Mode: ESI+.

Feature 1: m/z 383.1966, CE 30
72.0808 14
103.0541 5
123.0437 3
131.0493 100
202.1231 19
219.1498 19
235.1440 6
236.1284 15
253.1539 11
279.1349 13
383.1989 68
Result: Likely formula C22H26N2O4 ([M+H]+, ion C22H27N2O4+). Confidence 0.97. Eluted at 735 s.
Ranked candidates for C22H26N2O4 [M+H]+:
O=C(C=Cc1ccccc1)NCCCCNC(=O)CCc1ccc(O)c(O)c1 (in silico), p=19%
other, p=81%
Fragment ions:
72.0808 C4H10N+
103.0541 C8H7+
131.0493 C9H7O+
202.1231 C13H16NO+
219.1498 C13H19N2O+
235.1440 C13H19N2O2+
236.1284 C13H18NO3+
279.1349 C14H19N2O4+
383.1989 C22H27N2O4+ (precursor)

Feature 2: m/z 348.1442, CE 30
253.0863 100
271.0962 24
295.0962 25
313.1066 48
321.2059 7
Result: Composition C18H22NO6+; not identified further. Confidence 0.99. Eluted at 736 s.
Fragment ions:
253.0863 C16H13O3+
271.0962 C16H15O4+
295.0962 C18H15O4+
313.1066 C18H17O5+

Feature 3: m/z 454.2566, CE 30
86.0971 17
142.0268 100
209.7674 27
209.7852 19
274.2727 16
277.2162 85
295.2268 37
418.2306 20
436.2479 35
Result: Unknown. Eluted at 737 s.

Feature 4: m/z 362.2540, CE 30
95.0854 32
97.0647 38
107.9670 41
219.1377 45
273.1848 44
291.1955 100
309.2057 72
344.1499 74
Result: Likely formula C18H32O6 ([M+NH4]+, ion C18H36NO6+). Confidence 0.95. Eluted at 737 s.
Ranked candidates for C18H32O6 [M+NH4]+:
delta14-10-PhytoF, CCC(O)C=CC1OC(C(O)CCCCCCCC(=O)O)CC1O, p=11%
delta10-13-PhytoF, CCC1OC(C(O)C=CC(O)CCCCCCCC(=O)O)CC1O, p=8%
delta14-9-PhytoF, CCC(O)C=CC(O)C1CC(O)C(CCCCCCCC(=O)O)O1, p=7%
FA 18:2+4O, CCC(O)C1CC(O)C(C=CC(O)CCCCCCCC(=O)O)O1, p=4%
other, p=70%
Fragment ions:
95.0854 C7H11+
97.0647 C6H9O+
273.1848 C18H25O2+
291.1955 C18H27O3+
309.2057 C18H29O4+

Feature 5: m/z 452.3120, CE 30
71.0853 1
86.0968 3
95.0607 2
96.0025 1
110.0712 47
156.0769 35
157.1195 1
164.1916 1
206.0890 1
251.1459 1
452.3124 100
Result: Level 4: C24H41N3O5 | [M+H]+. Eluted at 738 s.
Fragment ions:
86.0968 C5H12N+
95.0607 C5H7N2+
110.0712 C5H8N3+
156.0769 C6H10N3O2+
452.3124 C24H42N3O5+ (precursor)

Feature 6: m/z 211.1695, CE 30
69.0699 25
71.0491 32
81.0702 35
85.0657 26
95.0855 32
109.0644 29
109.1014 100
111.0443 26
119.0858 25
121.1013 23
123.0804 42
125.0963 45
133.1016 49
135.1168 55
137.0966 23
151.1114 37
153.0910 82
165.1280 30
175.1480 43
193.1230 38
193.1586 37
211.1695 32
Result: Likely formula C13H22O2 ([M+H]+, ion C13H23O2+). Confidence 0.92. Eluted at 739 s.
Fragment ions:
69.0699 C5H9+
71.0491 C4H7O+
81.0702 C6H9+
85.0657 C5H9O+
95.0855 C7H11+
109.0644 C7H9O+
109.1014 C8H13+
111.0443 C6H7O2+
121.1013 C9H13+
123.0804 C8H11O+
125.0963 C8H13O+
133.1016 C10H13+
135.1168 C10H15+
137.0966 C9H13O+
151.1114 C10H15O+
153.0910 C9H13O2+
165.1280 C11H17O+
175.1480 C13H19+
193.1586 C13H21O+
211.1695 C13H23O2+ (precursor)

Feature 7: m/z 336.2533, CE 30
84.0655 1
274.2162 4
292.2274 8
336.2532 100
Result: Composition C20H34NO3+; not identified further. Confidence 0.97. Eluted at 739 s.
Ranked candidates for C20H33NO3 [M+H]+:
CCCCC(=NOCC)C1=C(O)CC(C2CCCCCC2)CC1=O, p=12%
other, p=88%
Fragment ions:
274.2162 C18H28NO+
292.2274 C18H30NO2+
336.2532 C20H34NO3+ (precursor)

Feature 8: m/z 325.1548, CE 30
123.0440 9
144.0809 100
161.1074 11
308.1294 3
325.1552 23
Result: Likely formula C19H20N2O3 ([M+H]+, ion C19H21N2O3+). Confidence 1.00. Eluted at 739 s.
Ranked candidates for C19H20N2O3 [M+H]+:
O=C(CCc1ccc(O)c(O)c1)NCCc1c[nH]c2ccccc12 (in silico), p=22%
other, p=78%
Fragment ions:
123.0440 C7H7O2+
144.0809 C10H10N+
161.1074 C10H13N2+
325.1552 C19H21N2O3+ (precursor)

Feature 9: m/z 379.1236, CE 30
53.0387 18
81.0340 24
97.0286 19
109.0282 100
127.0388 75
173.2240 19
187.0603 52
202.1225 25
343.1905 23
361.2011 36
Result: Composition C15H23O11+; not identified further. Confidence 1.00. Eluted at 740 s.
Fragment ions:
53.0387 C4H5+
81.0340 C5H5O+
97.0286 C5H5O2+
109.0282 C6H5O2+
127.0388 C6H7O3+
187.0603 C8H11O5+

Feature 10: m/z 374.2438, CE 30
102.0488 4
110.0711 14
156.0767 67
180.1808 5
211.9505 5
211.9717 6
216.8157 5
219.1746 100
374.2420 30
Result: Likely formula C21H31N3O3 ([M+H]+, ion C21H32N3O3+). Confidence 0.97. Eluted at 740 s.
Ranked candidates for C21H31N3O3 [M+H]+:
CC(C)(C)c1cc(CNC(Cc2cnc[nH]2)C(=O)O)cc(C(C)(C)C)c1O (in silico), p=20%
other, p=80%
Fragment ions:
110.0711 C5H8N3+
156.0767 C6H10N3O2+
219.1746 C15H23O+
374.2420 C21H32N3O3+ (precursor)

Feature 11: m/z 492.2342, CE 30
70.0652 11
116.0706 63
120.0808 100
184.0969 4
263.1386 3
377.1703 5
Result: Likely formula C24H33N3O8 ([M+H]+, ion C24H34N3O8+). Likely class: Carboxylic acids and derivatives. Confidence 0.99. Eluted at 742 s.
Fragment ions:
70.0652 C4H8N+
116.0706 C5H10NO2+
120.0808 C8H10N+
184.0969 C9H14NO3+
377.1703 C19H25N2O6+

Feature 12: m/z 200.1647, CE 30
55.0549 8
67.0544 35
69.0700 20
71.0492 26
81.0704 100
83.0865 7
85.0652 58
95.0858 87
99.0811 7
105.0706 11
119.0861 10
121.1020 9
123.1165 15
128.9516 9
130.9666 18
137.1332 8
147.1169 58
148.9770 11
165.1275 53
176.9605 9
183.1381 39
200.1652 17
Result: Composition C11H22NO2+; not identified further. Confidence 0.98. Eluted at 742 s.
Fragment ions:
55.0549 C4H7+
67.0544 C5H7+
69.0700 C5H9+
71.0492 C4H7O+
81.0704 C6H9+
83.0865 C6H11+
85.0652 C5H9O+
95.0858 C7H11+
99.0811 C6H11O+
105.0706 C8H9+
119.0861 C9H11+
121.1020 C9H13+
123.1165 C9H15+
137.1332 C10H17+
147.1169 C11H15+
165.1275 C11H17O+
183.1381 C11H19O2+
200.1652 C11H22NO2+ (precursor)

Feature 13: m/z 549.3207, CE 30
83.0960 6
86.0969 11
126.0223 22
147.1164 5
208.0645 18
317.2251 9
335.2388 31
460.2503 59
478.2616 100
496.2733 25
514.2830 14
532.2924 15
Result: Likely formula C26H45NO8S ([M+NH4]+, ion C26H49N2O8S+). Confidence 0.98. Eluted at 742 s.
Ranked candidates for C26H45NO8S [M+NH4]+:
CC(CCC(=O)NCCS(=O)(=O)O)C1CCC2C3C(O)CC4C(O)C(O)CCC4(C)C3CC(O)C12C, p=6%
CC(CCC(=O)NCCS(=O)(=O)O)C1CCC2(O)C3C(O)CC4CC(O)CC(O)C4(C)C3CCC12C, p=4%
other, p=90%
Fragment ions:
86.0969 C5H12N+
126.0223 C2H8NO3S+
147.1164 C11H15+
208.0645 C7H14NO4S+
317.2251 C16H33N2O2S+
460.2503 C23H40O7S+•
478.2616 C26H40NO5S+
496.2733 C26H42NO6S+
514.2830 C26H44NO7S+

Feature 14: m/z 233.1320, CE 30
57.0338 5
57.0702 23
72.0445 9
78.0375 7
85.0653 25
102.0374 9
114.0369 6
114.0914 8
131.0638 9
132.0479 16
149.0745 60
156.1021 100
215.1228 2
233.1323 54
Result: Composition C10H21N2O2S+; not identified further. Likely class: Carboxylic acids and derivatives. Confidence 1.00. Eluted at 743 s.
Fragment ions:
57.0338 C3H5O+
57.0702 C4H9+
72.0445 C3H6NO+
78.0375 C2H8NS+
85.0653 C5H9O+
102.0374 C4H8NS+
114.0369 C5H8NS+
114.0914 C6H12NO+
131.0638 C5H11N2S+
132.0479 C5H10NOS+
149.0745 C5H13N2OS+
156.1021 C8H14NO2+
233.1323 C10H21N2O2S+ (precursor)

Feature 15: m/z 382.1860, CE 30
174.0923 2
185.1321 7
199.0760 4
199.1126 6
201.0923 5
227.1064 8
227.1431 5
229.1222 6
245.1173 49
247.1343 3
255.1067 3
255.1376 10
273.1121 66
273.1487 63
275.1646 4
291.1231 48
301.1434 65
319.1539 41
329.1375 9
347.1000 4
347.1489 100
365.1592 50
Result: Likely formula C19H24O7 ([M+NH4]+, ion C19H28NO7+). Confidence 0.98. Eluted at 744 s.
Fragment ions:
185.1321 C14H17+
199.1126 C14H15O+
227.1431 C16H19O+
229.1222 C15H17O2+
245.1173 C15H17O3+
255.1376 C17H19O2+
273.1121 C16H17O4+
273.1487 C17H21O3+
275.1646 C17H23O3+
291.1231 C16H19O5+
301.1434 C18H21O4+
319.1539 C18H23O5+
347.1489 C19H23O6+
365.1592 C19H25O7+

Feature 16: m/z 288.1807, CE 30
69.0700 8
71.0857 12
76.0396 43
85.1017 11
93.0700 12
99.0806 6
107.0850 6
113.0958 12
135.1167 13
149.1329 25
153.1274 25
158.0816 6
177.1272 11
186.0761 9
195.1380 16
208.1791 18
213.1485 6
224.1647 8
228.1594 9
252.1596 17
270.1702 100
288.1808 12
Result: Likely formula C14H25NO5 ([M+H]+, ion C14H26NO5+). Likely class: Carboxylic acids and derivatives. Confidence 0.86. Eluted at 745 s.
Fragment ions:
69.0700 C5H9+
71.0857 C5H11+
76.0396 C2H6NO2+
85.1017 C6H13+
93.0700 C7H9+
99.0806 C6H11O+
107.0850 C8H11+
113.0958 C7H13O+
135.1167 C10H15+
149.1329 C11H17+
153.1274 C10H17O+
158.0816 C7H12NO3+
177.1272 C12H17O+
186.0761 C8H12NO4+
195.1380 C12H19O2+
213.1485 C12H21O3+
224.1647 C13H22NO2+
228.1594 C12H22NO3+
252.1596 C14H22NO3+
270.1702 C14H24NO4+
288.1808 C14H26NO5+ (precursor)

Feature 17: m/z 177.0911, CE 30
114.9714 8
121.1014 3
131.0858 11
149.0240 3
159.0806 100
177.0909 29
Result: Composition C11H13O2+; not identified further. Confidence 1.00. Eluted at 745 s.
Fragment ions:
131.0858 C10H11+
159.0806 C11H11O+
177.0909 C11H13O2+ (precursor)

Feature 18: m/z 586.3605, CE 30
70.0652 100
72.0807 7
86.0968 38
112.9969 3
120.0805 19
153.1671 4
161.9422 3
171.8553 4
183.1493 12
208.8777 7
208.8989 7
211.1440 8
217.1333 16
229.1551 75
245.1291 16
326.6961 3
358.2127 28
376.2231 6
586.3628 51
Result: Likely formula C31H47N5O6 ([M+H]+, ion C31H48N5O6+). Confidence 0.98. Eluted at 746 s.
Fragment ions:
70.0652 C4H8N+
72.0807 C4H10N+
86.0968 C5H12N+
120.0805 C8H10N+
183.1493 C10H19N2O+
211.1440 C11H19N2O2+
217.1333 C13H17N2O+
229.1551 C11H21N2O3+
245.1291 C14H17N2O2+
358.2127 C20H28N3O3+
376.2231 C20H30N3O4+
586.3628 C31H48N5O6+ (precursor)

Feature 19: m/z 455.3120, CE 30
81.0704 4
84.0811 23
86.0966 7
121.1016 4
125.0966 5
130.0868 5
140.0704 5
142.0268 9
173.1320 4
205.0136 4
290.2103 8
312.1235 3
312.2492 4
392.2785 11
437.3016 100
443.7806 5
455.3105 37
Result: Composition C24H43N2O6+; not identified further. Confidence 0.99. Eluted at 746 s.
Fragment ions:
84.0811 C5H10N+
86.0966 C5H12N+
125.0966 C8H13O+
130.0868 C6H12NO2+
140.0704 C7H10NO2+
173.1320 C13H17+
437.3016 C24H41N2O5+
455.3105 C24H43N2O6+ (precursor)

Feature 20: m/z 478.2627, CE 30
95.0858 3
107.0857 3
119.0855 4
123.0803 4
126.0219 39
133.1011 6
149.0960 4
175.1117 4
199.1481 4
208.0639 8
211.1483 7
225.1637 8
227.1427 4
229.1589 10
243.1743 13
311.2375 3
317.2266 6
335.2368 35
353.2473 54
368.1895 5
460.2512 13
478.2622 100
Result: Composition C26H40NO5S+; not identified further. Possibly formed in the source. Confidence 0.99. Eluted at 747 s.
Fragment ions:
95.0858 C7H11+
107.0857 C8H11+
119.0855 C9H11+
123.0803 C8H11O+
126.0219 C2H8NO3S+
133.1011 C10H13+
149.0960 C10H13O+
175.1117 C12H15O+
199.1481 C15H19+
208.0639 C7H14NO4S+
211.1483 C16H19+
225.1637 C17H21+
227.1427 C16H19O+
229.1589 C16H21O+
243.1743 C17H23O+
311.2375 C22H31O+
317.2266 C24H29+
335.2368 C24H31O+
353.2473 C24H33O2+
368.1895 C19H30NO4S+
460.2512 C26H38NO4S+
478.2622 C26H40NO5S+ (precursor)

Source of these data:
Mass spectrometer: Thermo Q Exactive Orbitrap
Run type: pooled QC
Run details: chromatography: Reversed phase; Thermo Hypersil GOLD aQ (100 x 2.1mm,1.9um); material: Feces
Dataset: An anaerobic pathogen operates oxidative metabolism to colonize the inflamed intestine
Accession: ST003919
